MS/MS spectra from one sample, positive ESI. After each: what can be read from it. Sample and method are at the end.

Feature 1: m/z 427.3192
69.070,563 = C5H9+
81.070,918 = C6H9+
95.085,999 = C7H11+
107.085,763 = C8H11+
109.101,921 = C8H13+
121.101,608
123.117,525 = C9H15+
133.101,584 = C10H13+
135.117,617 = C10H15+
285.184,593 = C19H25O2+
Result: Ion formula C28H43O3+; adduct and structure open. Elutes at 5.1 min.

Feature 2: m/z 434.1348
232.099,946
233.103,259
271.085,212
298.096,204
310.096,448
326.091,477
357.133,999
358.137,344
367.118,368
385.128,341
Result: Not annotated. Elutes at 5.1 min.

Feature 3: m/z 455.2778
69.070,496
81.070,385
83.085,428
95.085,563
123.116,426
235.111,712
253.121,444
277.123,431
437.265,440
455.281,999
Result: Unassigned. Elutes at 5.6 min.

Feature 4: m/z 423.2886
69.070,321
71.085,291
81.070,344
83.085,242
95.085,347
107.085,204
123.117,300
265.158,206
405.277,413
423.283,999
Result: No confident match or formula. Elutes at 5.7 min.

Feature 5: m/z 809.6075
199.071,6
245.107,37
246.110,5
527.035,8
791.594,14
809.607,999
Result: Unknown. Elutes at 5.6 min.

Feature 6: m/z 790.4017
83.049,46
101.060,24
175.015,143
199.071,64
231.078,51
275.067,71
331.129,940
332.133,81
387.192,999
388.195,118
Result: No confident match or formula. Elutes at 5.7 min.

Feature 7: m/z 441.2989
69.070,340 = C5H9+
71.085,999 = C5H11+
81.070,512 = C6H9+
83.085,283 = C6H11+
95.085,559 = C7H11+
107.085,292 = C8H11+
123.117,340 = C9H15+
405.278,363 = C28H37O2+ (loss of 2 H2O)
423.290,571
441.299,883 = C28H41O4+ (precursor)
Result: Ion formula C28H41O4+; adduct and structure open. Elutes at 5.1 min.

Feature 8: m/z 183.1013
95.085,56 = C7H11+ (loss of C3H4O3)
111.044,76 = C6H7O2+ (loss of C4H8O)
113.963,119
123.044,143 = C7H7O2+ (loss of C3H8O)
125.059,180 = C7H9O2+ (loss of C3H6O)
131.974,74
139.075,210 = C8H11O2+ (loss of C2H4O)
165.091,95 = C10H13O2+ (loss of H2O)
167.070,124 = C9H11O3+ (loss of CH4)
183.101,999 = C10H15O3+ (precursor)
Result: Ion C10H15O3+, likely [M+H]+ of C10H14O3; structure open. Elutes at 5.2 min.

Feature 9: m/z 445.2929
85.065,52 = C5H9O+
133.101,269 = C10H13+
206.154,38
267.174,138 = C19H23O+
285.184,999 = C19H25O2+
286.188,112
369.241,52 = C24H33O3+ (loss of C3H8O2)
409.271,53
427.282,188 = C27H39O4+ (loss of H2O)
445.293,157 = C27H41O5+ (precursor)
Result: Ion formula C27H41O5+; adduct and structure open. Elutes at 5.5 min.

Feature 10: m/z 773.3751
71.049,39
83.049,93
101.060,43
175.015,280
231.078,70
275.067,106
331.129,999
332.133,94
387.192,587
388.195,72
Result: No annotation. Elutes at 5.7 min.

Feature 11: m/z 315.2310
95.085,204 = C7H11+
105.070,198 = C8H9+
107.085,282 = C8H11+
123.116,202 = C9H15+
145.101,225 = C11H13+
185.132,344 = C14H17+
190.098,209 = C12H14O2+•
199.148,307 = C15H19+
245.153,233 = C16H21O2+ (loss of C5H10)
315.231,999 = C21H31O2+ (precursor)
Result: Ion formula C21H31O2+; adduct and structure open. Elutes at 5.2 min.

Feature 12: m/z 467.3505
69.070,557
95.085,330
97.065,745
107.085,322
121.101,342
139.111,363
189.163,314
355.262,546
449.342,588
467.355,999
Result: No confident match or formula. Elutes at 5.9 min.

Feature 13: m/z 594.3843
58.065,245 = C3H8N+
86.060,162 = C4H8NO+
114.055,705 = C5H8NO2+
157.097,440 = C7H13N2O2+
194.117,999 = C11H16NO2+
199.144,162 = C10H19N2O2+
439.290,175 = C22H39N4O5+
453.306,548 = C23H41N4O5+
481.300,488 = C24H41N4O6+
594.384,419 = C30H52N5O7+ (precursor)
Result: Ion C30H52N5O7+, likely [M+H]+ of C30H51N5O7; structure open. Class: Peptidomimetics. Elutes at 5.5 min.
Possible structures for C30H51N5O7 [M+H]+ (probability): Destruxin B, CCC(C)C1N=C(O)C2CCCN2C(=O)C(CC(C)C)OC(=O)CCN=C(O)C(C)N(C)C(=O)C(C(C)C)N(C)C1=O: 0.30; Bursaphelocide-B, CCC(C)C1N=C(O)C2CCCN2C(=O)C(C(C)CC)OC(=O)CCN=C(O)C(C)N(C)C(=O)C(C(C)C)N(C)C1=O: 0.05; CCC(C)C1OC(=O)CCNC(=O)C(C)N(C)C(=O)C(C(C)C)N(C)C(=O)C(CC(C)C)NC(=O)C2CCCN2C1=O: 0.03; not listed: 0.62

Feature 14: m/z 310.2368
86.060,549 = C4H8NO+
95.085,213 = C7H11+
97.101,337 = C7H13+
104.070,277 = C4H10NO2+
109.101,571 = C8H13+
130.050,200 = C5H8NO3+
137.096,191 = C9H13O+
189.163,188 = C14H21+
207.174,195 = C14H23O+
310.237,999 = C18H32NO3+ (precursor)
Result: Ion formula C18H32NO3+; adduct and structure open. Elutes at 5.1 min.

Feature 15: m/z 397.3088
69.070,241 = C5H9+
81.070,137 = C6H9+
109.101,136 = C8H13+
119.085,246 = C9H11+
147.116,194 = C11H15+
159.116,136 = C12H15+
161.132,145 = C12H17+
215.179,197 = C16H23+
253.194,999 = C19H25+
397.308,519 = C27H41O2+ (precursor)
Result: Ion formula C27H41O2+; adduct and structure open. Elutes at 5.9 min.

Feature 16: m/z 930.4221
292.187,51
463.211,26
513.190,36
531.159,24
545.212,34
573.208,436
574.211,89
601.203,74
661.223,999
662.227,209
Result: Unknown. Elutes at 5.4 min.

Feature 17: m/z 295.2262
71.085,474 = C5H11+
81.070,190 = C6H9+
99.080,565 = C6H11O+
145.101,999 = C11H13+
159.116,204 = C12H15+
161.132,241 = C12H17+
163.111,325 = C11H15O+
241.194,294 = C18H25+ (loss of 3 H2O)
259.205,477 = C18H27O+ (loss of 2 H2O)
277.215,683 = C18H29O2+ (loss of H2O)
Result: Ion formula C18H31O3+; adduct and structure open. Elutes at 5.2 min.

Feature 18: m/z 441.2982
69.070,481 = C5H9+
81.070,451 = C6H9+
83.085,437 = C6H11+
95.085,585 = C7H11+
119.085,371 = C9H11+
123.117,334 = C9H15+
225.127,351 = C16H17O+
405.278,388 = C28H37O2+ (loss of 2 H2O)
423.288,925 = C28H39O3+ (loss of H2O)
441.296,999 = C28H41O4+ (precursor)
Result: Ion formula C28H41O4+; adduct and structure open. Elutes at 5.8 min.

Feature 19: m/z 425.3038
69.070,999 = C5H9+
81.070,282 = C6H9+
83.085,316 = C6H11+
95.085,265 = C7H11+
107.085,395 = C8H11+
177.163,217 = C13H21+
283.170,229
313.215,271 = C21H29O2+
407.297,312
425.306,651 = C28H41O3+ (precursor)
Result: Ion formula C28H41O3+; adduct and structure open. Elutes at 5.5 min.

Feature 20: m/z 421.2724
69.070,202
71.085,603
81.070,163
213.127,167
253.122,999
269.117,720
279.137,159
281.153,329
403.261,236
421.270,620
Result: No annotation. Elutes at 5.3 min.

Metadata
Sample origin: Alternaria
MS platform: Q Exactive
Sample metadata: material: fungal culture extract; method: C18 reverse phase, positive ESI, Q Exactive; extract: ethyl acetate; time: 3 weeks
Title: Chemical and Genetic Fungal Diversity
Tags: LCMS, ALTERNARIA
Accession: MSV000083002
